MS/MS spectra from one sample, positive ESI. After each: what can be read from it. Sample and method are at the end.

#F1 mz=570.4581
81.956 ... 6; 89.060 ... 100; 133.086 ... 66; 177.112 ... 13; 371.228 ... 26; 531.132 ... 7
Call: C29H64NO9+; most likely C29H60O9 as [M+NH4]+. No structure assigned. Likely class: Organooxygen compounds. Elutes at 0.8 min.
Peak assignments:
  371.228 C16H35O9+
  177.112 C8H17O4+
  133.086 C6H13O3+
  89.060 C4H9O2+
Structure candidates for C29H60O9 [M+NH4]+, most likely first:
  CCCCCCCCCCCC(C)OCCOCCOCCOCCOCCOCCOCCOCCO, p=26%
  CCCCCCCCCCCCCOCCOCCOCCOCCOCCOCCOCCOCCO, p=14%
  CCCCCCCCCCC(CC)OCCOCCOCCOCCOCCOCCOCCOCCO (in silico), p=4%
  CCCCCCC(CCCCCC)OCCOCCOCCOCCOCCOCCOCCOCCO (in silico), p=3%
  other, p=53%

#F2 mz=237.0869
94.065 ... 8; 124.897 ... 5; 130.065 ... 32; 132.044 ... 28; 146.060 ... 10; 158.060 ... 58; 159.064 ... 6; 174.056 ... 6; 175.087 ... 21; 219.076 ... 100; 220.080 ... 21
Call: C11H13N2O4+; most likely C11H12N2O4 as [M+H]+. No structure assigned. Elutes at 1.1 min.
Peak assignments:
  219.076 C11H11N2O3+ (loss of H2O)
  175.087 C10H11N2O+ (loss of CH2O3)
  174.056 C10H8NO2+ (loss of CH5NO2)
  158.060 C10H8NO+ (loss of CH5NO3)
  146.060 C9H8NO+ (loss of C2H5NO3)
  132.044 C8H6NO+
  130.065 C9H8N+
  94.065 C6H8N+

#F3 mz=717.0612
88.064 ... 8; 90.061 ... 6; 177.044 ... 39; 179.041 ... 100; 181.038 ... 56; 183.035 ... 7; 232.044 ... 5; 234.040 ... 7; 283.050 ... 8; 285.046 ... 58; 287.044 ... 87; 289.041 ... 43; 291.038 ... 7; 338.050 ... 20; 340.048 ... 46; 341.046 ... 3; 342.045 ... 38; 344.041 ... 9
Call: Unknown. Elutes at 2.4 min.

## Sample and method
Sample origin: Homo sapiens
MS platform: Q Exactive
Material: sputum
Treatment: tobramycin
Method: HILIC positive DDA Q Exactive
Extract: methanol, then water/methanol 4:1
Aspergillus reads: present
Clinical group: cystic fibrosis
Study: HILIC LC-MS/MS of sputum from CF patients treated with tobramycin
MassIVE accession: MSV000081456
